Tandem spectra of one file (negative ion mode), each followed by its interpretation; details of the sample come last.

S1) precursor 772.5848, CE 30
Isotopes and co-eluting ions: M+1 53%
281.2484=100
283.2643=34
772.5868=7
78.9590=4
Ion C43H83NO8P-, likely [M-H]- of C43H84NO8P; structure open. Likely class: Glycerophospholipids. Observed at 19.7 min.
Chance of each structure for C43H84NO8P [M-H]-: 7% PE-NMe2(18:1(11Z)/18:0), CCCCCCC=CCCCCCCCCCC(=O)OCC(COP(=O)(O)OCCN(C)C)OC(=O)CCCCCCCCCCCCCCCCC; 4% CCCCCCCCC=CCCCCCCCC(=O)OC(COC(=O)CCCCCCCCCCCCCCCCC)COP(=O)([O-])OC[N+](C)(C)C; 89% not listed
Fragment ions: 281.2484 = C18H33O2-; 283.2643 = C18H35O2-; 772.5868 = C43H83NO8P- precursor

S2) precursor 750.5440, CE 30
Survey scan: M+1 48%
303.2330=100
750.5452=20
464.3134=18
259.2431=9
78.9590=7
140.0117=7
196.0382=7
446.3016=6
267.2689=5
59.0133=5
The ion is C43H77NO7P-. Observed at 19.7 min.
Fragment ions: 59.0133 = C2H3O2-; 78.9590 = O3P-; 140.0117 = C2H7NO4P-; 196.0382 = C5H11NO5P-; 259.2431 = C19H31-; 267.2689 = C18H35O-; 303.2330 = C20H31O2-; 464.3134 = C23H47NO6P-; 750.5452 = C43H77NO7P- precursor

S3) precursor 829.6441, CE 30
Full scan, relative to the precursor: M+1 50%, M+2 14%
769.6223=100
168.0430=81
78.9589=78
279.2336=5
Lipid: SM 40:2;O2 (C45H89N2O6P, [M+HCOO]-). Observed at 20.0 min.
Fragment ions: 78.9589 = O3P-; 168.0430 = C4H11NO4P-; 279.2336 = C18H31O2-; 769.6223 = C44H86N2O6P- (loss of C2H4O2)

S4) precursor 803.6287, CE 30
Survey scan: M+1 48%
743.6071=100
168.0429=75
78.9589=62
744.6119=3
Lipid: SM 38:1;O2 (C43H87N2O6P, [M+HCOO]-). Observed at 19.7 min.
Fragment ions: 78.9589 = O3P-; 168.0429 = C4H11NO4P-; 743.6071 = C42H84N2O6P- (loss of C2H4O2)

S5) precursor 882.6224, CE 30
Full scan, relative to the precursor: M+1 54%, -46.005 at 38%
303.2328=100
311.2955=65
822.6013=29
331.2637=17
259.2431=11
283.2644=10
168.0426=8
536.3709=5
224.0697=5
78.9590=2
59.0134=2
Lipid: PC 20:0_20:4 (C48H88NO8P, [M+HCOO]-). Observed at 19.8 min.
Fragment ions: 168.0426 = C4H11NO4P-; 224.0697 = C7H15NO5P-; 259.2431 = C19H31-; 283.2644 = C18H35O2-; 303.2328 = C20H31O2-; 311.2955 = C20H39O2-; 331.2637 = C22H35O2-; 536.3709 = C27H55NO7P-; 822.6013 = C47H85NO8P- (loss of C2H4O2)

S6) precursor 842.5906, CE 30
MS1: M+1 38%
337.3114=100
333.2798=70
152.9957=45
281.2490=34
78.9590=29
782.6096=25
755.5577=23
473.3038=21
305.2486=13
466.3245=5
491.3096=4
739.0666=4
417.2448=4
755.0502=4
Head-group and chain ions give phosphatidylserine: PS 18:1_22:1, C46H86NO10P, [M-H]-. Observed at 19.9 min.
Fragment ions: 78.9590 = O3P-; 152.9957 = C3H6O5P-; 281.2490 = C18H33O2-; 305.2486 = C20H33O2-; 333.2798 = C22H37O2-; 337.3114 = C22H41O2-; 473.3038 = C25H46O6P-; 755.5577 = C43H80O8P- (loss of C3H5NO2)

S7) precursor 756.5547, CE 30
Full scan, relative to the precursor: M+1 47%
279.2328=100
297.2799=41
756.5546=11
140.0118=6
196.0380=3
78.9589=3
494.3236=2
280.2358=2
PE 18:2_19:0, C42H80NO8P, [M-H]-; phosphatidylethanolamine by its class-specific fragments. Double-bond positions are not determined. Observed at 19.9 min.
Fragment ions: 140.0118 = C2H7NO4P-; 279.2328 = C18H31O2-; 297.2799 = C19H37O2-; 756.5546 = C42H79NO8P- precursor

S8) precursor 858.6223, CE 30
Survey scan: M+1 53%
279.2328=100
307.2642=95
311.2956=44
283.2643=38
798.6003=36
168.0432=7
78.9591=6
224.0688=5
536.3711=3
[M+HCOO]- of PC 38:2, C46H88NO8P (rule-based lipid annotation). Sum composition; the individual chains are not resolved. Observed at 19.9 min.
Fragment ions: 78.9591 = O3P-; 168.0432 = C4H11NO4P-; 224.0688 = C7H15NO5P-; 279.2328 = C18H31O2-; 283.2643 = C18H35O2-; 307.2642 = C20H35O2-; 311.2956 = C20H39O2-; 798.6003 = C45H85NO8P- (loss of C2H4O2)

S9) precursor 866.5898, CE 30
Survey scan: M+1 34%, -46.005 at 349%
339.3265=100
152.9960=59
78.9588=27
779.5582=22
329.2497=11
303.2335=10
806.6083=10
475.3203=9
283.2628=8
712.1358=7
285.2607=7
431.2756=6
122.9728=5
PS 20:4_22:0, C48H86NO10P, [M-H]-; phosphatidylserine by its class-specific fragments. Observed at 19.9 min.
Fragment ions: 78.9588 = O3P-; 152.9960 = C3H6O5P-; 303.2335 = C20H31O2-; 339.3265 = C22H43O2-; 431.2756 = C33H35-; 779.5582 = C45H80O8P- (loss of C3H5NO2)

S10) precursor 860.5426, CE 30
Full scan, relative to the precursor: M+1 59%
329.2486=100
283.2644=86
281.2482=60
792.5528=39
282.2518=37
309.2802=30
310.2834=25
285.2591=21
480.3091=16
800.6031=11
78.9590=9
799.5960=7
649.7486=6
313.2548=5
Lipid PE 40:5 (C45H80NO8P, [M-H+HCOONa]-); chains and positions are not fixed. Another ion of the same compound would help confirm this. Observed at 19.6 min.
Fragment ions: 78.9590 = O3P-; 281.2482 = C18H33O2-; 283.2644 = C18H35O2-; 285.2591 = C21H33-; 309.2802 = C20H37O2-; 329.2486 = C22H33O2-

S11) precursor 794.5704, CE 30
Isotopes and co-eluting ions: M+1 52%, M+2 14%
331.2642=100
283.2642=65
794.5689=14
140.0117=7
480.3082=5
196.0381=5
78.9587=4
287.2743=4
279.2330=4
Level 3: PE 18:0_22:4 | C45H82NO8P | [M-H]-. Observed at 19.9 min.
Fragment ions: 78.9587 = O3P-; 140.0117 = C2H7NO4P-; 196.0381 = C5H11NO5P-; 283.2642 = C18H35O2-; 331.2642 = C22H35O2-; 480.3082 = C23H47NO7P-; 794.5689 = C45H81NO8P- precursor

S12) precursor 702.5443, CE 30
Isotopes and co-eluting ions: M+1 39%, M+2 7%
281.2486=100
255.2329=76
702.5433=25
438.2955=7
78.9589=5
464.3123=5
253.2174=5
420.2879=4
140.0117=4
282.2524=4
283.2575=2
Ion C39H77NO7P-, likely [M-H]- of C39H78NO7P; structure open. Likely class: Glycerophospholipids. Observed at 19.9 min.
Fragment ions: 78.9589 = O3P-; 140.0117 = C2H7NO4P-; 253.2174 = C16H29O2-; 255.2329 = C16H31O2-; 281.2486 = C18H33O2-; 420.2879 = C21H43NO5P-; 702.5433 = C39H77NO7P- precursor

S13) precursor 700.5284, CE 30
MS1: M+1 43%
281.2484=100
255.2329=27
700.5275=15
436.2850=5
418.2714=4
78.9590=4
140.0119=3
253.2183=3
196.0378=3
The ion is C39H75NO7P-. Likely class: Glycerophospholipids. Observed at 19.7 min.
Fragment ions: 255.2329 = C16H31O2-; 281.2484 = C18H33O2-; 700.5275 = C39H75NO7P- precursor

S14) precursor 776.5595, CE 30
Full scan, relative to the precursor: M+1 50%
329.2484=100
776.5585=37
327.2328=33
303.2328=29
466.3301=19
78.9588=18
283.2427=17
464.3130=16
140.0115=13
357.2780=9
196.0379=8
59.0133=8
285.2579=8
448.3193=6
Ion C45H79NO7P-, likely [M-H]- of C45H80NO7P; structure open. Likely class: Glycerophospholipids. Observed at 19.6 min.
Fragment ions: 59.0133 = C2H3O2-; 78.9588 = O3P-; 140.0115 = C2H7NO4P-; 196.0379 = C5H11NO5P-; 283.2427 = C21H31-; 285.2579 = C21H33-; 303.2328 = C20H31O2-; 327.2328 = C22H31O2-; 329.2484 = C22H33O2-; 448.3193 = C23H47NO5P-; 464.3130 = C23H47NO6P-; 466.3301 = C23H49NO6P-; 776.5585 = C45H79NO7P- precursor

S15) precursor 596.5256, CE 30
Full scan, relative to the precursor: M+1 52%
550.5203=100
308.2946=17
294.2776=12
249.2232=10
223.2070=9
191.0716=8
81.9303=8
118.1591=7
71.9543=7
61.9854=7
The ion is C36H70NO5-. Observed at 19.9 min.
Fragment ions: 191.0716 = C11H11O3-; 223.2070 = C15H27O-; 249.2232 = C17H29O-; 550.5203 = C35H68NO3- (loss of CH2O2)

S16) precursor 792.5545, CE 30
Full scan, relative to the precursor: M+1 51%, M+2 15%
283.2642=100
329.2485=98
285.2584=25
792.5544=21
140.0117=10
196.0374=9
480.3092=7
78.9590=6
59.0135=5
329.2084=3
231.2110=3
Head-group and chain ions give phosphatidylethanolamine: PE 18:0_22:5, C45H80NO8P, [M-H]-. May be an in-source fragment of S10. Observed at 19.6 min.
Fragment ions: 59.0135 = C2H3O2-; 78.9590 = O3P-; 140.0117 = C2H7NO4P-; 196.0374 = C5H11NO5P-; 283.2642 = C18H35O2-; 285.2584 = C21H33-; 329.2485 = C22H33O2-; 480.3092 = C23H47NO7P-; 792.5544 = C45H79NO8P- precursor

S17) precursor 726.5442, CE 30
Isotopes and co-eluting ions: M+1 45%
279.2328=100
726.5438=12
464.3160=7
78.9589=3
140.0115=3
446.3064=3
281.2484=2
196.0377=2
Ion C41H77NO7P-, likely [M-H]- of C41H78NO7P; structure open. Likely class: Glycerophospholipids. Observed at 19.9 min.
Fragment ions: 279.2328 = C18H31O2-; 726.5438 = C41H77NO7P- precursor

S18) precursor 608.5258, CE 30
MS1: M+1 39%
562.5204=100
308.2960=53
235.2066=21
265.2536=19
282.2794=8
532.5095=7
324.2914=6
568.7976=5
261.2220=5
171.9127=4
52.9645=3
The ion is C37H70NO5-. Observed at 19.5 min.
Fragment ions: 235.2066 = C16H27O-; 261.2220 = C18H29O-; 265.2536 = C18H33O-; 282.2794 = C18H36NO-; 308.2960 = C20H38NO-; 324.2914 = C20H38NO2-; 532.5095 = C35H66NO2- (loss of C2H4O3); 562.5204 = C36H68NO3- (loss of CH2O2)

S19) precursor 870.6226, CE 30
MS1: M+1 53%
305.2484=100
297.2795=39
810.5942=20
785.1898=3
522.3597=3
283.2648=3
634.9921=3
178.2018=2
Ion C48H89NO10P-, likely [M+HCOO]- of C47H88NO8P; structure open. Observed at 19.6 min.
Fragment ions: 297.2795 = C19H37O2-; 305.2484 = C20H33O2-

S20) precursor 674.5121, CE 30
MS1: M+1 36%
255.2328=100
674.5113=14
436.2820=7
The ion is C37H73NO7P-. Likely class: Glycerophospholipids. Observed at 19.5 min.
Fragment ions: 255.2328 = C16H31O2-; 436.2820 = C21H43NO6P-; 674.5113 = C37H73NO7P- precursor

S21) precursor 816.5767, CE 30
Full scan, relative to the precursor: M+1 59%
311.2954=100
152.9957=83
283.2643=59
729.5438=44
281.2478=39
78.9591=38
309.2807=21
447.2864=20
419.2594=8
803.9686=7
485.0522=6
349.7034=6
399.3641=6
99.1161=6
PS 38:1, C44H84NO10P, [M-H]-; phosphatidylserine by its class-specific fragments. Observed at 20.0 min.
Fragment ions: 78.9591 = O3P-; 152.9957 = C3H6O5P-; 281.2478 = C18H33O2-; 283.2643 = C18H35O2-; 309.2807 = C20H37O2-; 311.2954 = C20H39O2-; 399.3641 = C28H47O-; 419.2594 = C28H35O3-; 447.2864 = C23H44O6P-; 729.5438 = C41H78O8P- (loss of C3H5NO2)

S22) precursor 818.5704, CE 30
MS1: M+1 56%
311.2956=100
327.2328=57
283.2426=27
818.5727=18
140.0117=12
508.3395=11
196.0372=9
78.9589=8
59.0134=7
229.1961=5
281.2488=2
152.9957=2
phosphatidylethanolamine; PE 20:0_22:6; C47H82NO8P; [M-H]-. Observed at 19.9 min.
Fragment ions: 59.0134 = C2H3O2-; 78.9589 = O3P-; 140.0117 = C2H7NO4P-; 196.0372 = C5H11NO5P-; 229.1961 = C17H25-; 283.2426 = C21H31-; 311.2956 = C20H39O2-; 327.2328 = C22H31O2-; 508.3395 = C25H51NO7P-; 818.5727 = C47H81NO8P- precursor

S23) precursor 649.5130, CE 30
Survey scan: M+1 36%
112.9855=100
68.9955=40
The ion is C36H70N2NaO6-. Another ion of the same compound would help confirm this. Observed at 19.9 min.
Fragment ions: 68.9955 = CH2NaO2-; 112.9855 = C2H2NaO4-

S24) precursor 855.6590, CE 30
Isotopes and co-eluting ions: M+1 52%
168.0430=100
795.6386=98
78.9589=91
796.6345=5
SM 42:3;O2, C47H91N2O6P, [M+HCOO]-; sphingomyelin by its class-specific fragments. Observed at 19.9 min.
Fragment ions: 78.9589 = O3P-; 168.0430 = C4H11NO4P-; 795.6386 = C46H88N2O6P- (loss of C2H4O2)

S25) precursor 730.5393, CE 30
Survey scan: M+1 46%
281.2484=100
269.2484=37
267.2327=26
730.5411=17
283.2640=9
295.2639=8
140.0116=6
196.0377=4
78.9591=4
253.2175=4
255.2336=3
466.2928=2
Head-group and chain ions give phosphatidylethanolamine: PE 17:0_18:1, C40H78NO8P, [M-H]-. Observed at 19.6 min.
Fragment ions: 140.0116 = C2H7NO4P-; 267.2327 = C17H31O2-; 269.2484 = C17H33O2-; 281.2484 = C18H33O2-; 283.2640 = C18H35O2-; 295.2639 = C19H35O2-; 730.5411 = C40H77NO8P- precursor

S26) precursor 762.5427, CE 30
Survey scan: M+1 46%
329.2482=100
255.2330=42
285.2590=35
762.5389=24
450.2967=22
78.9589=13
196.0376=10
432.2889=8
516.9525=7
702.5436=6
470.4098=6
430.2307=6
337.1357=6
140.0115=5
Ion C44H77NO7P-, likely [M-H]- of C44H78NO7P; structure open. Likely class: Glycerophospholipids. Observed at 19.4 min.
Fragment ions: 78.9589 = O3P-; 140.0115 = C2H7NO4P-; 196.0376 = C5H11NO5P-; 255.2330 = C16H31O2-; 285.2590 = C21H33-; 329.2482 = C22H33O2-; 432.2889 = C22H43NO5P-; 762.5389 = C44H77NO7P- precursor

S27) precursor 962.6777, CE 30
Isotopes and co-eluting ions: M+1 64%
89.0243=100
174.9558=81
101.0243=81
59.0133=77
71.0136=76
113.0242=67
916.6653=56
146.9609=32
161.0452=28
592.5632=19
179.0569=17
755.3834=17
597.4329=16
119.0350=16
Ion C51H96NO15-, likely [M+HCOO]- of C50H95NO13; structure open. Likely class: Sphingolipids. Observed at 19.6 min.
Fragment ions: 59.0133 = C2H3O2-; 71.0136 = C3H3O2-; 89.0243 = C3H5O3-; 101.0243 = C4H5O3-; 113.0242 = C5H5O3-; 119.0350 = C4H7O4-; 161.0452 = C6H9O5-; 179.0569 = C6H11O6-

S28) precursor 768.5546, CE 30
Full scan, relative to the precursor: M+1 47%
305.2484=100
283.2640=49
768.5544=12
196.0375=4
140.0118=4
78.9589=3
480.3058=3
Head-group and chain ions give phosphatidylethanolamine: PE 18:0_20:3, C43H80NO8P, [M-H]-. Observed at 19.6 min.
Fragment ions: 140.0118 = C2H7NO4P-; 196.0375 = C5H11NO5P-; 283.2640 = C18H35O2-; 305.2484 = C20H33O2-; 768.5544 = C43H79NO8P- precursor

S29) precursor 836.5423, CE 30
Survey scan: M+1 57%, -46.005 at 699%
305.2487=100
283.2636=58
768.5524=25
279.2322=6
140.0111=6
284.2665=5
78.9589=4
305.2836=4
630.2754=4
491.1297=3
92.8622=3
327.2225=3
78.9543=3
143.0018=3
The ion is C44H80NNaO10P-. Likely class: Glycerophospholipids. Another ion of the same compound would help confirm this. Observed at 19.5 min.
Fragment ions: 78.9589 = O3P-; 279.2322 = C18H31O2-; 283.2636 = C18H35O2-; 305.2487 = C20H33O2-

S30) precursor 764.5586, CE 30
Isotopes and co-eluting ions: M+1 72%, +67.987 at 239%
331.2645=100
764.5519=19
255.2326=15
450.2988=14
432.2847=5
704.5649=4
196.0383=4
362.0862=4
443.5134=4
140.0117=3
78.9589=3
Ion C44H79NO7P-, likely [M-H]- of C44H80NO7P; structure open. Observed at 19.9 min.
Fragment ions: 255.2326 = C16H31O2-; 331.2645 = C22H35O2-; 450.2988 = C22H45NO6P-; 764.5519 = C44H79NO7P- precursor

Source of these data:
Acquired on: Thermo Q Exactive Orbitrap
Preparation in this study: Heart tissue (15 mg) extracted with 90% isopropanol, dried, reconstituted in acetonitrile/isopropanol/water with Splash Lipidomix standards. C18 reversed-phase UHPLC, Q Exactive Orbitrap, data-dependent MS/MS, positive and negative mode in separate runs.
Method: negative mode
Run type: pooled QC
Sample metadata: treatment: Control Diet; genotype: CHCHD10 S55L Het; material: Heart
Dataset: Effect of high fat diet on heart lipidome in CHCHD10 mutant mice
